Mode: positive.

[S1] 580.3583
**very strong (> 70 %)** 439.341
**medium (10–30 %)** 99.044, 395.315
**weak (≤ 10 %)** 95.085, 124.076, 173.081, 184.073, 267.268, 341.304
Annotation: Composition C28H55NO9P+; not identified further. Likely class: Glycerophospholipids. Confidence 0.99. Retention time: 1412 s.
Peak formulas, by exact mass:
- 439.341 C26H47O5+
- 395.315 C24H43O4+
- 341.304 C21H41O3+
- 267.268 C18H35O+
- 184.073 C5H15NO4P+
- 173.081 C8H13O4+
- 124.076 C7H10NO+
- 99.044 C5H7O2+
- 95.085 C7H11+

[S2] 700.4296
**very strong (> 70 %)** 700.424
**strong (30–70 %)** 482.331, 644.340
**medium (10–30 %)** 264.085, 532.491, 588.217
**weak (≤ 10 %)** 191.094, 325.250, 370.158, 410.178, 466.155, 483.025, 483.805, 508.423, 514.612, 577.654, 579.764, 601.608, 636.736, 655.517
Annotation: No annotation. Retention time: 1764 s.

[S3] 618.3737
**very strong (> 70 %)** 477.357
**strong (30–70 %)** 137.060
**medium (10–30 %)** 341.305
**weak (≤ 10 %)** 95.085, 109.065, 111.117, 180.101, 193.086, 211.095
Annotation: Composition C31H57NO9P+; not identified further. Confidence 0.96. Retention time: 1406 s.
Peak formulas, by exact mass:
- 477.357 C29H49O5+
- 341.305 C21H41O3+
- 193.086 C11H13O3+
- 180.101 C10H14NO2+
- 137.060 C8H9O2+
- 111.117 C8H15+
- 109.065 C7H9O+
- 95.085 C7H11+

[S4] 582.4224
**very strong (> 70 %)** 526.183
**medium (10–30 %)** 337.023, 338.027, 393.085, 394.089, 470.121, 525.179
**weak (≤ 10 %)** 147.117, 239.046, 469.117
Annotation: Not annotated. Retention time: 1374 s.

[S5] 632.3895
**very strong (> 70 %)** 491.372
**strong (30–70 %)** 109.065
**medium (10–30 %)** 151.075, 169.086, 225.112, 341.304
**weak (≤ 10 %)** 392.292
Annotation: Composition C32H59NO9P+; not identified further. Likely class: Glycerophospholipids. Confidence 0.92. Retention time: 1493 s.
Peak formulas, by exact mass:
- 491.372 C30H51O5+
- 392.292 C20H43NO4P+
- 341.304 C21H41O3+
- 225.112 C12H17O4+
- 169.086 C9H13O3+
- 151.075 C9H11O2+
- 109.065 C7H9O+

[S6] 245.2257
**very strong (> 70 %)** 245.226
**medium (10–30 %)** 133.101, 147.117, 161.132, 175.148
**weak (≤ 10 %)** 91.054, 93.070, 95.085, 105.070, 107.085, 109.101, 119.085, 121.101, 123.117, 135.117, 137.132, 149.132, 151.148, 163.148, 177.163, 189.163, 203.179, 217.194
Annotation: Composition C18H29+; not identified further. Confidence 1.00. Retention time: 1367 s.
Peak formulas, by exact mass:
- 245.226 precursor
- 217.194 C16H25+
- 203.179 C15H23+
- 189.163 C14H21+
- 177.163 C13H21+
- 175.148 C13H19+
- 163.148 C12H19+
- 161.132 C12H17+
- 151.148 C11H19+
- 149.132 C11H17+
- 147.117 C11H15+
- 137.132 C10H17+
- 135.117 C10H15+
- 133.101 C10H13+
- 123.117 C9H15+
- 121.101 C9H13+
- 119.085 C9H11+
- 109.101 C8H13+
- 107.085 C8H11+
- 105.070 C8H9+
- 95.085 C7H11+
- 93.070 C7H9+
- 91.054 C7H7+

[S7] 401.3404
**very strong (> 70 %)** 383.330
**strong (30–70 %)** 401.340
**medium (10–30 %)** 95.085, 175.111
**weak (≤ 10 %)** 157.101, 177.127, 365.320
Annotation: Composition C27H45O2+; not identified further. Confidence 1.00. Retention time: 1707 s.
Peak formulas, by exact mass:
- 401.340 precursor
- 383.330 C27H43O+
- 365.320 C27H41+
- 177.127 C12H17O+
- 175.111 C12H15O+
- 157.101 C12H13+
- 95.085 C7H11+

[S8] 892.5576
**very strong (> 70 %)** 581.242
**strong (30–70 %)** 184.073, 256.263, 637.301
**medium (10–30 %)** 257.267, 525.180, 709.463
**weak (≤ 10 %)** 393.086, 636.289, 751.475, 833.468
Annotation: Unassigned. Retention time: 1388 s.

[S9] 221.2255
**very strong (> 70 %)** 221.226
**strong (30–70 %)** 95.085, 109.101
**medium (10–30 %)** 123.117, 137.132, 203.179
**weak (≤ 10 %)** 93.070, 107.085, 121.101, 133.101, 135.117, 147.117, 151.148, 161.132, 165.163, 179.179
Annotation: Composition C16H29+; not identified further. Confidence 0.99. Retention time: 1262 s.
Peak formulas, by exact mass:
- 221.226 precursor
- 179.179 C13H23+
- 165.163 C12H21+
- 151.148 C11H19+
- 137.132 C10H17+
- 135.117 C10H15+
- 123.117 C9H15+
- 121.101 C9H13+
- 109.101 C8H13+
- 107.085 C8H11+
- 95.085 C7H11+
- 93.070 C7H9+

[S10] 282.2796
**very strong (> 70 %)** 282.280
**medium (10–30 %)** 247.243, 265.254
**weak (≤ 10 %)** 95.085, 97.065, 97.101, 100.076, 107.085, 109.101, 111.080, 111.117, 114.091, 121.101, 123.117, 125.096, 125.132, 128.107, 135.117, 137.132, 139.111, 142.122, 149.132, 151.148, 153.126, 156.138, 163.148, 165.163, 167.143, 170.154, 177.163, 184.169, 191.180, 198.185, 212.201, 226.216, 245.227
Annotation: Lipid FA 18:1 amide (C18H35NO, [M+H]+), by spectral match. Double-bond position and branching are not determined. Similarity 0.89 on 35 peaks. Retention time: 1321 s.
Peak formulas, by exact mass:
- 282.280 precursor
- 265.254 C18H33O+
- 247.243 C18H31+
- 226.216 C14H28NO+
- 212.201 C13H26NO+
- 198.185 C12H24NO+
- 184.169 C11H22NO+
- 170.154 C10H20NO+
- 167.143 C11H19O+
- 165.163 C12H21+
- 156.138 C9H18NO+
- 153.126 C10H17O+
- 151.148 C11H19+
- 149.132 C11H17+
- 142.122 C8H16NO+
- 139.111 C9H15O+
- 137.132 C10H17+
- 135.117 C10H15+
- 128.107 C7H14NO+
- 125.132 C9H17+
- 125.096 C8H13O+
- 123.117 C9H15+
- 121.101 C9H13+
- 114.091 C6H12NO+
- 111.117 C8H15+
- 111.080 C7H11O+
- 109.101 C8H13+
- 107.085 C8H11+
- 100.076 C5H10NO+
- 97.101 C7H13+
- 97.065 C6H9O+
- 95.085 C7H11+

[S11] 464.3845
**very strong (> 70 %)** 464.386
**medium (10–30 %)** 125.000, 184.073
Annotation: Composition C25H55NO4P+; not identified further. Confidence 0.96. Retention time: 1714 s.
Peak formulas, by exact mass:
- 464.386 precursor
- 184.073 C5H15NO4P+
- 125.000 C2H6O4P+

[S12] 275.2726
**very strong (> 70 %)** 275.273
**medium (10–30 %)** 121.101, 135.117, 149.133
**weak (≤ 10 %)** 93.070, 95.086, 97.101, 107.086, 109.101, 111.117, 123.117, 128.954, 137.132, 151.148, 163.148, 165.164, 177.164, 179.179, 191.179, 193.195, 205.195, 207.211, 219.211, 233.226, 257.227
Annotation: Composition C20H35+; not identified further. Likely class: Unsaturated hydrocarbons. Confidence 1.00. Retention time: 1772 s.
Peak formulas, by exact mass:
- 275.273 precursor
- 233.226 C17H29+
- 219.211 C16H27+
- 207.211 C15H27+
- 205.195 C15H25+
- 193.195 C14H25+
- 191.179 C14H23+
- 179.179 C13H23+
- 177.164 C13H21+
- 165.164 C12H21+
- 163.148 C12H19+
- 151.148 C11H19+
- 149.133 C11H17+
- 137.132 C10H17+
- 135.117 C10H15+
- 123.117 C9H15+
- 121.101 C9H13+
- 111.117 C8H15+
- 109.101 C8H13+
- 107.086 C8H11+
- 97.101 C7H13+
- 95.086 C7H11+
- 93.070 C7H9+

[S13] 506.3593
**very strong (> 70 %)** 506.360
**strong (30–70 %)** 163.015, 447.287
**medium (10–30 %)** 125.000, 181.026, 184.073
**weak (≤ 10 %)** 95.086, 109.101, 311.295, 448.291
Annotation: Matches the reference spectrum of LPC O-18:2: C26H52NO6P, ion [M+H]+. Double-bond position and branching are not determined. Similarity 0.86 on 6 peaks. Retention time: 1380 s.
Peak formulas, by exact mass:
- 506.360 precursor
- 447.287 C23H44O6P+
- 184.073 C5H15NO4P+
- 181.026 C5H10O5P+
- 163.015 C5H8O4P+
- 125.000 C2H6O4P+

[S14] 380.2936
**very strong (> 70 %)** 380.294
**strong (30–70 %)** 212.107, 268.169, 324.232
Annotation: Likely formula C26H37NO ([M+H]+, ion C26H38NO+). Confidence 0.92. Retention time: 1579 s.
Peak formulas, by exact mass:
- 380.294 precursor
- 324.232 C22H30NO+
- 268.169 C18H22NO+
- 212.107 C14H14NO+
Chance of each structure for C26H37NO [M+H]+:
- 2-phenyl-N-(2,4,6-tritert-butylphenyl)acetamide, CC(C)(C)c1cc(C(C)(C)C)c(NC(=O)Cc2ccccc2)c(C(C)(C)C)c1: 0.22
- Cc1ccc(C(=O)Nc2c(C(C)(C)C)cc(C(C)(C)C)cc2C(C)(C)C)cc1 (in silico): 0.04
- other: 0.74

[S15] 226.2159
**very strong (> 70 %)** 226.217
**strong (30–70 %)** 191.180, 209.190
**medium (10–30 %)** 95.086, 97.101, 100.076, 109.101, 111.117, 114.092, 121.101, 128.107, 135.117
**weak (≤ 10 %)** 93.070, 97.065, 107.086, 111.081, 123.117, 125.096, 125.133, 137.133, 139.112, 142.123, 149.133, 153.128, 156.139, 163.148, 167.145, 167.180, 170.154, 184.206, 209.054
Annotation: Composition C14H28NO+; not identified further. Likely class: Fatty Acyls. Confidence 0.92. Retention time: 1440 s.
Peak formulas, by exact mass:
- 226.217 precursor
- 209.190 C14H25O+
- 191.180 C14H23+
- 184.206 C12H26N+
- 170.154 C10H20NO+
- 167.180 C12H23+
- 163.148 C12H19+
- 156.139 C9H18NO+
- 153.128 C10H17O+
- 149.133 C11H17+
- 142.123 C8H16NO+
- 139.112 C9H15O+
- 137.133 C10H17+
- 128.107 C7H14NO+
- 125.133 C9H17+
- 125.096 C8H13O+
- 123.117 C9H15+
- 121.101 C9H13+
- 114.092 C6H12NO+
- 111.117 C8H15+
- 111.081 C7H11O+
- 109.101 C8H13+
- 107.086 C8H11+
- 100.076 C5H10NO+
- 97.101 C7H13+
- 97.065 C6H9O+
- 95.086 C7H11+
- 93.070 C7H9+

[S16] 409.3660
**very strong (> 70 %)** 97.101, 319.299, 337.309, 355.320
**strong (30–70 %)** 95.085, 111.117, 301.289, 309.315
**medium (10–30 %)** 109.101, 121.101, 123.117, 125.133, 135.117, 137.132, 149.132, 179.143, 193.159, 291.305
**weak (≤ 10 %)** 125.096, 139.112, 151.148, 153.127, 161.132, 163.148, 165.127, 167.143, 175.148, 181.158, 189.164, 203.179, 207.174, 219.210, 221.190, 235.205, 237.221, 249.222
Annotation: Composition C26H49O3+; not identified further. Confidence 0.93. Retention time: 1736 s.
Peak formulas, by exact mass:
- 355.320 C22H43O3+
- 337.309 C22H41O2+
- 319.299 C22H39O+
- 309.315 C21H41O+
- 291.305 C21H39+
- 249.222 C17H29O+
- 237.221 C16H29O+
- 235.205 C16H27O+
- 221.190 C15H25O+
- 219.210 C16H27+
- 207.174 C14H23O+
- 203.179 C15H23+
- 193.159 C13H21O+
- 189.164 C14H21+
- 181.158 C12H21O+
- 179.143 C12H19O+
- 175.148 C13H19+
- 167.143 C11H19O+
- 165.127 C11H17O+
- 163.148 C12H19+
- 161.132 C12H17+
- 153.127 C10H17O+
- 151.148 C11H19+
- 149.132 C11H17+
- 139.112 C9H15O+
- 137.132 C10H17+
- 135.117 C10H15+
- 125.133 C9H17+
- 125.096 C8H13O+
- 123.117 C9H15+
- 121.101 C9H13+
- 111.117 C8H15+
- 109.101 C8H13+
- 97.101 C7H13+
- 95.085 C7H11+

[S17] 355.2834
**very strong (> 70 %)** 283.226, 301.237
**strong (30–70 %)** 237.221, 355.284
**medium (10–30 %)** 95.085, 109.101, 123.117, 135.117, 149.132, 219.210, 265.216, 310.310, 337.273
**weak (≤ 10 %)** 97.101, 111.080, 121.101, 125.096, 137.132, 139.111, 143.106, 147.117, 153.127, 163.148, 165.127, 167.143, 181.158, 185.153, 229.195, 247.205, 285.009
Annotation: Composition C21H39O4+; not identified further. Confidence 0.96. Retention time: 1671 s.
Peak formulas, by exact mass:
- 355.284 precursor
- 337.273 C21H37O3+
- 301.237 C17H33O4+
- 283.226 C17H31O3+
- 265.216 C17H29O2+
- 237.221 C16H29O+
- 219.210 C16H27+
- 185.153 C11H21O2+
- 181.158 C12H21O+
- 167.143 C11H19O+
- 165.127 C11H17O+
- 163.148 C12H19+
- 153.127 C10H17O+
- 149.132 C11H17+
- 147.117 C11H15+
- 143.106 C8H15O2+
- 139.111 C9H15O+
- 137.132 C10H17+
- 135.117 C10H15+
- 125.096 C8H13O+
- 123.117 C9H15+
- 121.101 C9H13+
- 111.080 C7H11O+
- 109.101 C8H13+
- 97.101 C7H13+
- 95.085 C7H11+
Chance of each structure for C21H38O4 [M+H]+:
- 1,6-dioxacyclotricosane-7,23-dione, O=C1CCCCCCCCCCCCCCCC(=O)OCCCCO1: 0.25
- other: 0.75

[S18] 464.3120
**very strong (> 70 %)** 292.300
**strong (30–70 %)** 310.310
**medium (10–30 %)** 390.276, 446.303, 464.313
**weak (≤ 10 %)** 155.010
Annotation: Lipid LPE O-18:2 (C23H46NO6P, [M+H]+); chains and positions are not fixed. Confidence 0.95. Retention time: 1293 s.
Peak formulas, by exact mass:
- 464.313 precursor
- 446.303 C23H45NO5P+
- 390.276 C20H41NO4P+
- 310.310 C20H40NO+
- 292.300 C20H38N+
- 155.010 C3H8O5P+

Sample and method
Sample origin: Mus musculus
Instrument: LTQ Orbitrap Velos
Method: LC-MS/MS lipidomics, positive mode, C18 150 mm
Strain: C57BL/6J
Time: 2 days
Extract: MPLEx chloroform/methanol, lipid phase
Treatment: wild-type West Nile virus
Material: brain cortex
Title: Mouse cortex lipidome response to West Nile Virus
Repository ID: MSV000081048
